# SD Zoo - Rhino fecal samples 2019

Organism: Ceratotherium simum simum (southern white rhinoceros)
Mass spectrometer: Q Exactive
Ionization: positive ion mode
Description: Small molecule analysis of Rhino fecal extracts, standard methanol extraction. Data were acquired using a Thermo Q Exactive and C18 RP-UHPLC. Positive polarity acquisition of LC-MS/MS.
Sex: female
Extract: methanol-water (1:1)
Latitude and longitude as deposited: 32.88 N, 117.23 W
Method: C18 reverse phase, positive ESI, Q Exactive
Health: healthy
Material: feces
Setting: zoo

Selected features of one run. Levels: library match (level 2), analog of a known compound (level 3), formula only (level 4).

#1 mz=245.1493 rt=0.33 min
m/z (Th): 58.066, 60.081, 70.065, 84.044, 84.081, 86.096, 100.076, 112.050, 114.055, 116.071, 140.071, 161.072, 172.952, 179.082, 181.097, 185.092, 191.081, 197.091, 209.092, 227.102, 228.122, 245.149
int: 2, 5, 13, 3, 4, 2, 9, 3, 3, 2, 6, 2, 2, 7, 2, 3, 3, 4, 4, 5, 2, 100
annotation: C3H8N+, C3H10N+, C4H8N+, C4H6NO+, C5H10N+, C5H12N+, C5H10NO+, -, C5H8NO2+, C5H10NO2+, C7H10NO2+, C9H9N2O+, -, C9H11N2O2+, C9H13N2O2+, C8H13N2O3+, -, C9H13N2O3+, -, -, C11H18NO4+, precursor
Interpretation: Ion C11H21N2O4+, likely [M+H]+ of C11H20N2O4; structure open. Confidence 0.78.

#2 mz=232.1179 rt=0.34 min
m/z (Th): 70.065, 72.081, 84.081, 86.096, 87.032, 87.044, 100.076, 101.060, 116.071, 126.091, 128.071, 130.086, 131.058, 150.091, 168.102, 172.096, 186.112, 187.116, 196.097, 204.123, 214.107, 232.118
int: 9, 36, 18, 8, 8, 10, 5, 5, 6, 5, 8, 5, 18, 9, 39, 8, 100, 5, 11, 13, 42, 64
annotation: C4H8N+, C4H10N+, C5H10N+, C5H12N+, -, C4H7O2+, C5H10NO+, C5H9O2+, C5H10NO2+, C7H12NO+, C6H10NO2+, C6H12NO2+, -, C9H12NO+, C9H14NO2+, C8H14NO3+, C9H16NO3+, -, C10H14NO3+, C9H18NO4+, C10H16NO4+, precursor
Interpretation: Composition C10H18NO5+; not identified further. Class: Carboxylic acids and derivatives. Confidence 0.99.

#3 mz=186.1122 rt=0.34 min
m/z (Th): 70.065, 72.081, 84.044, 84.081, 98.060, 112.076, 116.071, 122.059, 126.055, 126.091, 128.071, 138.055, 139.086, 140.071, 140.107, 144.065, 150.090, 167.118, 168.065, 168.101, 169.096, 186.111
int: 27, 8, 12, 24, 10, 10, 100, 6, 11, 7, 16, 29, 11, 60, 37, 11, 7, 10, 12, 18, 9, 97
annotation: C4H8N+, C4H10N+, C4H6NO+, C5H10N+, C5H8NO+, C6H10NO+, C5H10NO2+, C7H8NO+, C6H8NO2+, C7H12NO+, C6H10NO2+, C7H8NO2+, -, C7H10NO2+, C8H14NO+, C6H10NO3+, C9H12NO+, -, -, C9H14NO2+, -, precursor
Interpretation: Composition C9H16NO3+; not identified further. Confidence 1.00.

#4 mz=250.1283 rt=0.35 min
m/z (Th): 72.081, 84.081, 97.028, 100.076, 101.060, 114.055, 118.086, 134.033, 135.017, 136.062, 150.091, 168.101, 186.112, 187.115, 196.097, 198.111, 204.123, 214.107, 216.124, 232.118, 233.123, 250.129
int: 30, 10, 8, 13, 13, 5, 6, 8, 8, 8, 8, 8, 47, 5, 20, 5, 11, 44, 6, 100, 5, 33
annotation: C4H10N+, C5H10N+, C5H5O2+, C5H10NO+, C5H9O2+, C5H8NO2+, C5H12NO2+, -, -, -, C9H12NO+, C9H14NO2+, C9H16NO3+, -, C10H14NO3+, -, C9H18NO4+, C10H16NO4+, -, C10H18NO5+, -, precursor
Interpretation: Ion C10H20NO6+, likely [M+H]+ of C10H19NO6; structure open. Confidence 0.92.
Structure candidates for C10H19NO6 [M+H]+, most likely first: CC(C)C(NCC1(O)OCC(O)C1O)C(=O)O (in silico) 0.12 | CC(C)C(NCC(=O)C(O)C(O)CO)C(=O)O 0.08 | not listed 0.80

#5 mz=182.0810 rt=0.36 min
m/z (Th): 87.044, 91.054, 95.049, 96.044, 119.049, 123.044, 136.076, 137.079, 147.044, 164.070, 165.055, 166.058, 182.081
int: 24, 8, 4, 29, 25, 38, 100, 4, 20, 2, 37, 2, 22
annotation: -, C7H7+, C6H7O+, -, C8H7O+, C7H7O2+, C8H10NO+, -, C9H7O2+, -, C9H9O3+, -, precursor
Interpretation: [M+H]+, C9H11NO3, NC(Cc1ccc(O)cc1)C(=O)O, Tyrosine [level 2] Isomers are not excluded. Compound class: Organic acids and derivatives / Carboxylic acids and derivatives.

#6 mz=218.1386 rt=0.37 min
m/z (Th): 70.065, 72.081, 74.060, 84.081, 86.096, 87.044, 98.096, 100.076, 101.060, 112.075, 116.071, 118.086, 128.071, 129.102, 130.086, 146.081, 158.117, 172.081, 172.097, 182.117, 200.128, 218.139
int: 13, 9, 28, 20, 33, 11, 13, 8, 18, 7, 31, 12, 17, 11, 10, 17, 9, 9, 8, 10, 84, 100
annotation: C4H8N+, C4H10N+, C3H8NO+, C5H10N+, C5H12N+, C4H7O2+, C6H12N+, C5H10NO+, C5H9O2+, C6H10NO+, C5H10NO2+, C5H12NO2+, C6H10NO2+, -, C6H12NO2+, C6H12NO3+, C8H16NO2+, -, C8H14NO3+, C10H16NO2+, C10H18NO3+, precursor
Interpretation: Composition C10H20NO4+; not identified further. Confidence 0.99.

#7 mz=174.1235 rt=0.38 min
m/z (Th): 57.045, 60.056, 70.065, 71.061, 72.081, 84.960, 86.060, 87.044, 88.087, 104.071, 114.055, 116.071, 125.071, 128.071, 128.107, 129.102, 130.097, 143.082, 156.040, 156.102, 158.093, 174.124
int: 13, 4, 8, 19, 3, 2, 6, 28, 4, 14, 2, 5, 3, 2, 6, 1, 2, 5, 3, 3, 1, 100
annotation: C2H5N2+, -, C4H8N+, C3H7N2+, C4H10N+, -, C4H8NO+, C4H7O2+, C3H10N3+, C4H10NO2+, C5H8NO2+, C5H10NO2+, C6H9N2O+, C6H10NO2+, -, C6H13N2O+, C5H12N3O+, C6H11N2O2+, -, -, C6H12N3O2+, precursor
Interpretation: Ion C7H16N3O2+, likely [M+H]+ of C7H15N3O2; structure open. Class: Carboxylic acids and derivatives. Confidence 0.93.
Structure candidates for C7H15N3O2 [M+H]+, most likely first: CN=C(NC)NCCCC(=O)O (in silico) 0.21 | not listed 0.79

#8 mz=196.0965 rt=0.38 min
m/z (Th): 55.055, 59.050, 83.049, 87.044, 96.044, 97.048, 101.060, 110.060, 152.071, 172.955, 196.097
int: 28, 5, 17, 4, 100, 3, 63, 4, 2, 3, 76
annotation: C4H7+, C3H7O+, C5H7O+, C4H7O2+, C5H6NO+, -, C5H9O2+, C6H8NO+, -, -, precursor
Interpretation: Composition C10H14NO3+; not identified further. Confidence 0.99.
Structure candidates for C10H13NO3 [M+H]+, most likely first: 5-(4-oxo-1-pyridinyl)pentanoic acid, O=C(O)CCCCn1ccc(=O)cc1 0.07 | O=C([O-])CCCC[n+]1cccc(O)c1 (in silico) 0.03 | not listed 0.90

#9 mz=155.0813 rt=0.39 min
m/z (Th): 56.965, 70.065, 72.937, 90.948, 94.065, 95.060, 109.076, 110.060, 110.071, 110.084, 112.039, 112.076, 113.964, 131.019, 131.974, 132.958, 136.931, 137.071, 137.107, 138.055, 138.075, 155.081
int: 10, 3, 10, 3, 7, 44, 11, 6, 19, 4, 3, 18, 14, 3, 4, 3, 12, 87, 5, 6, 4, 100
annotation: -, -, -, -, C6H8N+, C5H7N2+, C6H9N2+, C6H8NO+, -, -, -, C6H10NO+, -, -, -, -, -, C7H9N2O+, -, C7H8NO2+, -, precursor
Interpretation: Ion C7H11N2O2+, likely [M+H]+ of C7H10N2O2; structure open. Confidence 0.92.
Structure candidates for C7H10N2O2 [M+H]+, most likely first: 3-(1-methylimidazol-4-yl)propanoic acid, Cn1cnc(CCC(=O)O)c1 0.13 | not listed 0.87

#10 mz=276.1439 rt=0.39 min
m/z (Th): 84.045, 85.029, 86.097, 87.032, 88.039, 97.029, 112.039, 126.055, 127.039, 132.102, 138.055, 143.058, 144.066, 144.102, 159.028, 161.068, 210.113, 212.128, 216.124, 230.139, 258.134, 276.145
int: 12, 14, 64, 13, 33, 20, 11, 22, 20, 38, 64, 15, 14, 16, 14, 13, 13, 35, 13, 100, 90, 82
annotation: C4H6NO+, C4H5O2+, C5H12N+, -, C3H6NO2+, C5H5O2+, C5H6NO2+, C6H8NO2+, C6H7O3+, C6H14NO2+, C7H8NO2+, -, C6H10NO3+, C7H14NO2+, -, -, C11H16NO3+, C11H18NO3+, C10H18NO4+, C11H20NO4+, C12H20NO5+, precursor
Interpretation: Composition C12H22NO6+; not identified further. Class: Carboxylic acids and derivatives. Confidence 1.00.

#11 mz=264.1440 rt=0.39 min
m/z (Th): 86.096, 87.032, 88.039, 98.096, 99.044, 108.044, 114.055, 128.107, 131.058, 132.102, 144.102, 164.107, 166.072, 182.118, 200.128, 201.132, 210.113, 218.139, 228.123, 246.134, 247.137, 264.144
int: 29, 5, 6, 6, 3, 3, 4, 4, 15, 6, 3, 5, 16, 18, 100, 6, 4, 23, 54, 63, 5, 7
annotation: C5H12N+, -, C3H6NO2+, C6H12N+, C5H7O2+, -, C5H8NO2+, C7H14NO+, -, C6H14NO2+, C7H14NO2+, C10H14NO+, -, C10H16NO2+, C10H18NO3+, -, C11H16NO3+, C10H20NO4+, C11H18NO4+, C11H20NO5+, -, precursor
Interpretation: Level 3: related to the [M+H]+ ion of a known compound, CC(C)CC(NC(C=O)C(O)C(O)C(O)CO)C(=O)O, with -CH2O (-30.0106 Da). That gives C11H21NO6 ([M+H]+). The link is tentative.

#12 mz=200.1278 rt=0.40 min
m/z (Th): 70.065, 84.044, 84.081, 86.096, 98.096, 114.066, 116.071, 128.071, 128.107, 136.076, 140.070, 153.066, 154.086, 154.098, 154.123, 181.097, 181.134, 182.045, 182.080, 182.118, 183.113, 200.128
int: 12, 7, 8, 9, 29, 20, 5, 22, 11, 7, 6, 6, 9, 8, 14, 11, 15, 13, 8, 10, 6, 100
annotation: C4H8N+, C4H6NO+, C5H10N+, C5H12N+, C6H12N+, -, -, C6H10NO2+, C7H14NO+, C8H10NO+, C7H10NO2+, -, C8H12NO2+, -, C9H16NO+, -, -, -, -, C10H16NO2+, -, precursor
Interpretation: Composition C10H18NO3+; not identified further. Confidence 0.99.

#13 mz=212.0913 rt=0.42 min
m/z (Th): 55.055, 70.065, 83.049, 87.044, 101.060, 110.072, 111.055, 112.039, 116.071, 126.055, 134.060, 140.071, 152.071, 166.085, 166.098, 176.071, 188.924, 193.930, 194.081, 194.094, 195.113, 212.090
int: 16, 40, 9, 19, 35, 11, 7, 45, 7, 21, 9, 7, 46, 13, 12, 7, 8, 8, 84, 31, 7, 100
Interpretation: No annotation.

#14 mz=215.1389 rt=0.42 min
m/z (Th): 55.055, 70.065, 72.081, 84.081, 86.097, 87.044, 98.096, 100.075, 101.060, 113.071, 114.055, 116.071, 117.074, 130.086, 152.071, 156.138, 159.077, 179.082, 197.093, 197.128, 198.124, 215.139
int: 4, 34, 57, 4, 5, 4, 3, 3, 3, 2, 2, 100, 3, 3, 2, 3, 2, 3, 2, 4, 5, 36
annotation: C4H7+, C4H8N+, C4H10N+, C5H10N+, C5H12N+, -, -, -, -, -, -, C5H10NO2+, -, C6H12NO2+, C8H10NO2+, -, -, -, -, -, -, precursor
Interpretation: [M+H]+ of C10H18N2O3. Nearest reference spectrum Valylproline, CC(C)C(N)C(=O)N1CCCC1C(=O)O; the fit is partial, so an isomer is as likely. Belongs to Carboxylic acids and derivatives.

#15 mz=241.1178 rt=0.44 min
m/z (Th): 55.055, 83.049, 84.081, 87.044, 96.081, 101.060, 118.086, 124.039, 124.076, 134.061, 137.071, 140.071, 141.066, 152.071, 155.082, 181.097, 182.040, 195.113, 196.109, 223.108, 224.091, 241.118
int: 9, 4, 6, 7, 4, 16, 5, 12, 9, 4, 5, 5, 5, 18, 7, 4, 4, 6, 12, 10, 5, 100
annotation: C4H7+, C5H7O+, C5H10N+, C4H7O2+, C6H10N+, C5H9O2+, C5H12NO2+, C6H6NO2+, C7H10NO+, C8H8NO+, C7H9N2O+, C7H10NO2+, C6H9N2O2+, C8H10NO2+, C7H11N2O2+, C9H13N2O2+, -, C10H15N2O2+, -, C11H15N2O3+, -, precursor
Interpretation: Composition C11H17N2O4+; not identified further. Confidence 0.91.

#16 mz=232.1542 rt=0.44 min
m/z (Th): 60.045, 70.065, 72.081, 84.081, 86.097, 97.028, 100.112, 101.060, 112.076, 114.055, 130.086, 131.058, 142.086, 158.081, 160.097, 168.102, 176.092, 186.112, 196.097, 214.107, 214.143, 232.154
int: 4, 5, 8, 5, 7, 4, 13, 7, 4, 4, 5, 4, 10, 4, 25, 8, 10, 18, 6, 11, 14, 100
annotation: C2H6NO+, C4H8N+, C4H10N+, C5H10N+, C5H12N+, C5H5O2+, C6H14N+, C5H9O2+, C6H10NO+, C5H8NO2+, C6H12NO2+, -, C7H12NO2+, C7H12NO3+, C7H14NO3+, C9H14NO2+, C7H14NO4+, C9H16NO3+, -, -, C11H20NO3+, precursor
Interpretation: Composition C11H22NO4+; not identified further. Confidence 0.99.

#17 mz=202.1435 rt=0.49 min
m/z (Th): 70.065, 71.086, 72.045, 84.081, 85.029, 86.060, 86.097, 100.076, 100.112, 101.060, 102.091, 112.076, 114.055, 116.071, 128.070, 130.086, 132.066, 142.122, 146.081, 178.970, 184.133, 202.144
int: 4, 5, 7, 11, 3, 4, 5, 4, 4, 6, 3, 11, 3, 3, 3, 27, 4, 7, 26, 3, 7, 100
annotation: C4H8N+, C5H11+, C3H6NO+, C5H10N+, C4H5O2+, C4H8NO+, C5H12N+, C5H10NO+, C6H14N+, C5H9O2+, C5H12NO+, C6H10NO+, C5H8NO2+, C5H10NO2+, C6H10NO2+, C6H12NO2+, C5H10NO3+, C8H16NO+, C6H12NO3+, -, C10H18NO2+, precursor
Interpretation: Composition C10H20NO3+; not identified further. Confidence 0.99.

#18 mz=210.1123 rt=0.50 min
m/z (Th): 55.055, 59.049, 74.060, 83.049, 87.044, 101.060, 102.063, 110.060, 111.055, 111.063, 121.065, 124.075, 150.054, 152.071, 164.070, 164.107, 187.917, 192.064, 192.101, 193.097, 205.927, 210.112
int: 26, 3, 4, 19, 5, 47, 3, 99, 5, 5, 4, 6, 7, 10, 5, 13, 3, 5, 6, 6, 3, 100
annotation: C4H7+, -, C3H8NO+, C5H7O+, C4H7O2+, C5H9O2+, -, C6H8NO+, -, -, -, C7H10NO+, C8H8NO2+, C8H10NO2+, C9H10NO2+, C10H14NO+, -, -, C11H14NO2+, -, -, precursor
Interpretation: Composition C11H16NO3+; not identified further. Confidence 0.99.
Structure candidates for C11H15NO3 [M+H]+, most likely first: 5-(4-methyl-2-oxo-1-pyridinyl)pentanoic acid, Cc1ccn(CCCCC(=O)O)c(=O)c1 0.06 | 5-(3-methyl-2-oxo-1-pyridinyl)pentanoic acid, Cc1cccn(CCCCC(=O)O)c1=O 0.04 | not listed 0.90

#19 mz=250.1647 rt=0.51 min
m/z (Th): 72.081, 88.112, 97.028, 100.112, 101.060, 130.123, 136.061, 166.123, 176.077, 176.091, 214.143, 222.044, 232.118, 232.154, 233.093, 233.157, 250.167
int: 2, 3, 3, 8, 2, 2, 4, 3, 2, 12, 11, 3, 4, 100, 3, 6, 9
annotation: -, -, -, C6H14N+, -, -, -, -, -, C7H14NO4+, C11H20NO3+, -, -, C11H22NO4+, -, -, precursor
Interpretation: Ion C11H24NO5+, likely [M+H]+ of C11H23NO5; structure open. Class: Organooxygen compounds. Confidence 0.98.
Structure candidates for C11H23NO5 [M+H]+, most likely first: 3,4,5,6-tetrahydroxy-2-(pentylamino)hexanal, CCCCCNC(C=O)C(O)C(O)C(O)CO 0.09 | CC(C)CCNCC1OC(O)(CO)C(O)C1O 0.04 | CC(C)CCNC(C=O)C(O)C(O)C(O)CO (in silico) 0.03 | not listed 0.84

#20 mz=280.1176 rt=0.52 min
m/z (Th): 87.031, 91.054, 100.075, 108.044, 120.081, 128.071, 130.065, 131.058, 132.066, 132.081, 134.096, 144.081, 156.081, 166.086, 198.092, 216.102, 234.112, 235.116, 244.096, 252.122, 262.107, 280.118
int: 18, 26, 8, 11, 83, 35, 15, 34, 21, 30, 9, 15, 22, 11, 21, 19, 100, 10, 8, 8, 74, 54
annotation: -, C7H7+, C5H10NO+, C6H6NO+, C8H10N+, C6H10NO2+, C9H8N+, -, C5H10NO3+, C9H10N+, C9H12N+, C10H10N+, C11H10N+, C9H12NO2+, C13H12NO+, C13H14NO2+, C13H16NO3+, -, C14H14NO3+, C13H18NO4+, C14H16NO4+, precursor
Interpretation: Composition C14H18NO5+; not identified further. Class: Carboxylic acids and derivatives. Confidence 0.99.

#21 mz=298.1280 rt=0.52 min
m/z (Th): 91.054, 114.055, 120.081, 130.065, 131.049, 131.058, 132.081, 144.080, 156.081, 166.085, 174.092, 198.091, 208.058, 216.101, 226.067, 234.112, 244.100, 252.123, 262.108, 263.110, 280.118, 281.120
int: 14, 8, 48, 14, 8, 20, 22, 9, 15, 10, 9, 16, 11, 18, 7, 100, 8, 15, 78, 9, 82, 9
annotation: C7H7+, C5H8NO2+, C8H10N+, C9H8N+, C9H7O+, -, C9H10N+, C10H10N+, C11H10N+, C9H12NO2+, C11H12NO+, C13H12NO+, -, C13H14NO2+, -, C13H16NO3+, -, C13H18NO4+, C14H16NO4+, -, C14H18NO5+, -
Interpretation: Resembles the [M+H]+ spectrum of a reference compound (O=CC(NC(Cc1ccccc1)C(=O)O)C(O)C(O)C(O)CO, m/z 328.1391); the precursor differs by -CH2O. That gives C14H19NO6 ([M+H]+). The formula is firmer than the structure.

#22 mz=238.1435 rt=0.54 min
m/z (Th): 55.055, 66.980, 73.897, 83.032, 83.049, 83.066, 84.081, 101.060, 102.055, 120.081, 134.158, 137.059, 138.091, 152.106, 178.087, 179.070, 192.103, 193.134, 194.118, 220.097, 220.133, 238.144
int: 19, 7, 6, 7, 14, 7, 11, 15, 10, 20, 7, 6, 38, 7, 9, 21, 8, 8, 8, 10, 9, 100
annotation: C4H7+, -, -, -, C5H7O+, -, C5H10N+, C5H9O2+, C4H8NO2+, C8H10N+, -, -, C8H12NO+, C9H14NO+, C10H12NO2+, C10H11O3+, C11H14NO2+, -, C11H16NO2+, -, C13H18NO2+, precursor
Interpretation: Composition C13H20NO3+; not identified further. Confidence 0.99.
Structure candidates for C13H19NO3 [M+H]+, most likely first: 7-Angelylretronecine, CC=C(C)C(=O)OC1CCN2CC=C(CO)C12 0.38 | CC=C(C)C(=O)OCC1=CCN2CCC(O)C12 0.07 | CC=C(C)C(=O)OCC1=CCN2CC(O)CC12 0.06 | CC=C(C)C(=O)OC1CC2C(CO)=CCN2C1 0.05 | not listed 0.44

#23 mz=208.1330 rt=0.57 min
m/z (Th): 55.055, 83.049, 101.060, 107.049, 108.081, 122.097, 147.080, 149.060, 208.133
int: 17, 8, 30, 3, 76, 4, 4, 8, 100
annotation: C4H7+, C5H7O+, C5H9O2+, C7H7O+, C7H10N+, C8H12N+, C10H11O+, C9H9O2+, precursor
Interpretation: Composition C12H18NO2+; not identified further. Confidence 1.00.

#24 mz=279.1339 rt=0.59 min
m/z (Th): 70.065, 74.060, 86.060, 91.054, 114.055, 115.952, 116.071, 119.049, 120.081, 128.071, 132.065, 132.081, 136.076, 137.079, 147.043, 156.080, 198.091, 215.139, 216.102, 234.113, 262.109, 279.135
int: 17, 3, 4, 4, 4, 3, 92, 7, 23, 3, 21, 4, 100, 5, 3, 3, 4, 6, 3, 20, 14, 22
annotation: C4H8N+ pyrrolinium (proline/pyrrolidine immonium), -, -, C7H7+ benzyl/tropylium, C5H8NO2+, -, C5H10NO2+, C8H7O+, C8H10N+ phenylalanine immonium, -, C5H10NO3+, C9H10N+, C8H10NO+ tyrosine immonium, -, -, C11H10N+, C13H12NO+, -, C13H14NO2+, C13H16NO3+, -, precursor
Interpretation: Neutral formula C14H18N2O4 ([M+H]+); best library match tyrosyl-proline, SMILES NC(Cc1ccc(O)cc1)C(=O)N1CCCC1C(=O)O. (Organic acids and derivatives / Carboxylic acids and derivatives)

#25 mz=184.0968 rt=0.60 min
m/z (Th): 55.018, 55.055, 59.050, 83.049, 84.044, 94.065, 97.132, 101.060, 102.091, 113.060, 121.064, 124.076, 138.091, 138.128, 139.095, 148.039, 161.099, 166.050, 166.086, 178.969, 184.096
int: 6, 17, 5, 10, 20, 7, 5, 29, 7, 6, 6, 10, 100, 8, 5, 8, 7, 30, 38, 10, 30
annotation: C3H3O+, C4H7+, C3H7O+, C5H7O+, C4H6NO+, C6H8N+, -, C5H9O2+, C5H12NO+, C6H9O2+, C8H9O+, C7H10NO+, C8H12NO+, -, -, -, -, -, C9H12NO2+, -, precursor
Interpretation: Composition C9H14NO3+; not identified further. Confidence 1.00.
